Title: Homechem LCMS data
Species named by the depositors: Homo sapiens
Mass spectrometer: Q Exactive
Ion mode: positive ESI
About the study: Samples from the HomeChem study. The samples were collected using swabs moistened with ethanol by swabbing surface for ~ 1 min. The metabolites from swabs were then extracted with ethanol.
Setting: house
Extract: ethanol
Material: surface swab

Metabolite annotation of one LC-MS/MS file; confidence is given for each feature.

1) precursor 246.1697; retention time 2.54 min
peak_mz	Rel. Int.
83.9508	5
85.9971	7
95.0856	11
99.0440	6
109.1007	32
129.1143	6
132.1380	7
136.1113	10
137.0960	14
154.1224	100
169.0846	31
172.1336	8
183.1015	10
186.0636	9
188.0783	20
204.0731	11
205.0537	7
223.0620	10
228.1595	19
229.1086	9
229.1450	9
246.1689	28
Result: The ion is C12H24NO4+.
Peaks:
- m/z 95.0856 C7H11+
- m/z 99.0440 C5H7O2+
- m/z 109.1007 C8H13+
- m/z 132.1380 C7H18NO+
- m/z 136.1113 C9H14N+
- m/z 137.0960 C9H13O+
- m/z 154.1224 C9H16NO+
- m/z 172.1336 C9H18NO2+
- m/z 183.1015 C10H15O3+
- m/z 228.1595 C12H22NO3+
- m/z 246.1689 C12H24NO4+ precursor

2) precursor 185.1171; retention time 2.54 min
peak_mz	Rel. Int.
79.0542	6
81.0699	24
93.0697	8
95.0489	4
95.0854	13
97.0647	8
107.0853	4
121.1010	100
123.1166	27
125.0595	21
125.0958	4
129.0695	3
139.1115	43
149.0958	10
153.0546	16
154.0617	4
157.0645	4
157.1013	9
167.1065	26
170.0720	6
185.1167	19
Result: The ion is C10H17O3+.
Peaks:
- m/z 79.0542 C6H7+
- m/z 81.0699 C6H9+
- m/z 93.0697 C7H9+
- m/z 95.0489 C6H7O+
- m/z 95.0854 C7H11+
- m/z 97.0647 C6H9O+
- m/z 107.0853 C8H11+
- m/z 121.1010 C9H13+
- m/z 123.1166 C9H15+
- m/z 125.0595 C7H9O2+
- m/z 125.0958 C8H13O+
- m/z 139.1115 C9H15O+
- m/z 149.0958 C10H13O+
- m/z 167.1065 C10H15O2+
- m/z 185.1167 C10H17O3+ precursor

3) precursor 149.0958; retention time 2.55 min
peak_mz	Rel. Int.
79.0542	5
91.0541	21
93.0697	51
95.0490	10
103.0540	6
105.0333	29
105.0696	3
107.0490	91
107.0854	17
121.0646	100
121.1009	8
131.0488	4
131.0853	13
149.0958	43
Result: The ion is C10H13O+.
Peaks:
- m/z 79.0542 C6H7+
- m/z 91.0541 C7H7+
- m/z 93.0697 C7H9+
- m/z 95.0490 C6H7O+
- m/z 103.0540 C8H7+
- m/z 105.0333 C7H5O+
- m/z 107.0490 C7H7O+
- m/z 107.0854 C8H11+
- m/z 121.0646 C8H9O+
- m/z 121.1009 C9H13+
- m/z 131.0853 C10H11+
- m/z 149.0958 C10H13O+ precursor

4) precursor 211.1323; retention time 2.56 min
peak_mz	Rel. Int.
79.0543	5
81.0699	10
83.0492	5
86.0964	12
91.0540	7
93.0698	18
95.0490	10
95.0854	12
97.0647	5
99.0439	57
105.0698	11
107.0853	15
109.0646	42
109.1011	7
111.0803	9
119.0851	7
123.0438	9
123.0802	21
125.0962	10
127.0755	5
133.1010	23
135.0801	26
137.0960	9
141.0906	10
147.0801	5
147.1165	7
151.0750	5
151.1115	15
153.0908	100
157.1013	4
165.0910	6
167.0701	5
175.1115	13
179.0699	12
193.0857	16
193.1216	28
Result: Level 4: C12H19O3+.
Peaks:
- m/z 79.0543 C6H7+
- m/z 81.0699 C6H9+
- m/z 83.0492 C5H7O+
- m/z 91.0540 C7H7+
- m/z 93.0698 C7H9+
- m/z 95.0490 C6H7O+
- m/z 95.0854 C7H11+
- m/z 97.0647 C6H9O+
- m/z 99.0439 C5H7O2+
- m/z 105.0698 C8H9+
- m/z 107.0853 C8H11+
- m/z 109.0646 C7H9O+
- m/z 109.1011 C8H13+
- m/z 111.0803 C7H11O+
- m/z 119.0851 C9H11+
- m/z 123.0438 C7H7O2+
- m/z 123.0802 C8H11O+
- m/z 125.0962 C8H13O+
- m/z 127.0755 C7H11O2+
- m/z 133.1010 C10H13+
- m/z 135.0801 C9H11O+
- m/z 137.0960 C9H13O+
- m/z 141.0906 C8H13O2+
- m/z 147.0801 C10H11O+
- m/z 147.1165 C11H15+
- m/z 151.0750 C9H11O2+
- m/z 151.1115 C10H15O+
- m/z 153.0908 C9H13O2+
- m/z 157.1013 C12H13+
- m/z 165.0910 C10H13O2+
- m/z 167.0701 C9H11O3+
- m/z 175.1115 C12H15O+
- m/z 193.1216 C12H17O2+

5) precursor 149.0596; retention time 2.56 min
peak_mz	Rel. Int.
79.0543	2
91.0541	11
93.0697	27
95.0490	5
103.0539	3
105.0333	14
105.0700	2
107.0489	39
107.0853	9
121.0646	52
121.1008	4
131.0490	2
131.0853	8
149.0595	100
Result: The ion is C9H9O2+.
Peaks:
- m/z 79.0543 C6H7+
- m/z 91.0541 C7H7+
- m/z 93.0697 C7H9+
- m/z 95.0490 C6H7O+
- m/z 103.0539 C8H7+
- m/z 105.0333 C7H5O+
- m/z 107.0489 C7H7O+
- m/z 121.0646 C8H9O+
- m/z 131.0490 C9H7O+
- m/z 149.0595 C9H9O2+ precursor

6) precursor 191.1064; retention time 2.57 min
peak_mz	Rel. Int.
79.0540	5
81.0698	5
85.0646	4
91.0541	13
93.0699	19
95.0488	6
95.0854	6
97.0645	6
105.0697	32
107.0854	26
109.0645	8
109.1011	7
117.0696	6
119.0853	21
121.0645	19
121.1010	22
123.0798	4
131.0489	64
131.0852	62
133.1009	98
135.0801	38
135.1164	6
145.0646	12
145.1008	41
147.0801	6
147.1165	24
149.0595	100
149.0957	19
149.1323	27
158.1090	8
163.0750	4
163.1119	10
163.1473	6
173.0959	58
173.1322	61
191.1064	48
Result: The ion is C12H15O2+.
Peaks:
- m/z 79.0540 C6H7+
- m/z 81.0698 C6H9+
- m/z 85.0646 C5H9O+
- m/z 91.0541 C7H7+
- m/z 93.0699 C7H9+
- m/z 95.0488 C6H7O+
- m/z 95.0854 C7H11+
- m/z 97.0645 C6H9O+
- m/z 105.0697 C8H9+
- m/z 107.0854 C8H11+
- m/z 109.0645 C7H9O+
- m/z 109.1011 C8H13+
- m/z 117.0696 C9H9+
- m/z 119.0853 C9H11+
- m/z 121.0645 C8H9O+
- m/z 121.1010 C9H13+
- m/z 123.0798 C8H11O+
- m/z 131.0489 C9H7O+
- m/z 131.0852 C10H11+
- m/z 133.1009 C10H13+
- m/z 135.0801 C9H11O+
- m/z 135.1164 C10H15+
- m/z 145.0646 C10H9O+
- m/z 145.1008 C11H13+
- m/z 147.0801 C10H11O+
- m/z 147.1165 C11H15+
- m/z 149.0595 C9H9O2+
- m/z 149.0957 C10H13O+
- m/z 163.0750 C10H11O2+
- m/z 163.1119 C11H15O+
- m/z 173.0959 C12H13O+
- m/z 191.1064 C12H15O2+ precursor

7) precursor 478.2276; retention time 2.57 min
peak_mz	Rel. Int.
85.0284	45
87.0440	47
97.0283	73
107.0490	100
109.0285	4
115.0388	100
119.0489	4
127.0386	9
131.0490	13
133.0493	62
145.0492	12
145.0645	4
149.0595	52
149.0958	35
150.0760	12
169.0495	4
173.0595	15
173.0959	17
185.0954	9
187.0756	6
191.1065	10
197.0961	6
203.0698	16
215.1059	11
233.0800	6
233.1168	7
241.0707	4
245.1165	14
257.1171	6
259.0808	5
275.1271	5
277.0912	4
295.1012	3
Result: [M+NH4]+ of C21H32O11; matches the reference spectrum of OC1C(COC2OCC(O)(CO)C2O)OC(OC(C)CCc2ccc(O)cc2)C(O)C1O. Stereochemistry is not determined. Belongs to Lipids and lipid-like molecules / Fatty Acyls.
Peaks:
- m/z 85.0284 C4H5O2+
- m/z 87.0440 C4H7O2+
- m/z 97.0283 C5H5O2+
- m/z 107.0490 C7H7O+
- m/z 109.0285 C6H5O2+
- m/z 115.0388 C5H7O3+
- m/z 127.0386 C6H7O3+
- m/z 131.0490 C9H7O+
- m/z 133.0493 C5H9O4+
- m/z 145.0492 C6H9O4+
- m/z 149.0595 C9H9O2+
- m/z 149.0958 C10H13O+
- m/z 150.0760 C5H12NO4+
- m/z 173.0595 C11H9O2+
- m/z 173.0959 C12H13O+
- m/z 185.0954 C13H13O+
- m/z 187.0756 C12H11O2+
- m/z 191.1065 C12H15O2+
- m/z 197.0961 C14H13O+
- m/z 203.0698 C12H11O3+
- m/z 215.1059 C14H15O2+
- m/z 233.0800 C13H13O4+
- m/z 233.1168 C14H17O3+
- m/z 241.0707 C11H13O6+
- m/z 245.1165 C15H17O3+
- m/z 257.1171 C16H17O3+
- m/z 259.0808 C11H15O7+
- m/z 277.0912 C11H17O8+
- m/z 295.1012 C11H19O9+

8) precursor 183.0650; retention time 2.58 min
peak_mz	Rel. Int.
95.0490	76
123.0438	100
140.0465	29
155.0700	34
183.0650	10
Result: Level 2: Syringaldehyde | C9H10O4 | [M+H]+ | c1(C=O)cc(OC)c(O)c(OC)c1. Compound class: Phenols.
Peaks:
- m/z 95.0490 C6H7O+
- m/z 123.0438 C7H7O2+
- m/z 140.0465 C7H8O3+•
- m/z 155.0700 C8H11O3+
- m/z 183.0650 C9H11O4+ precursor
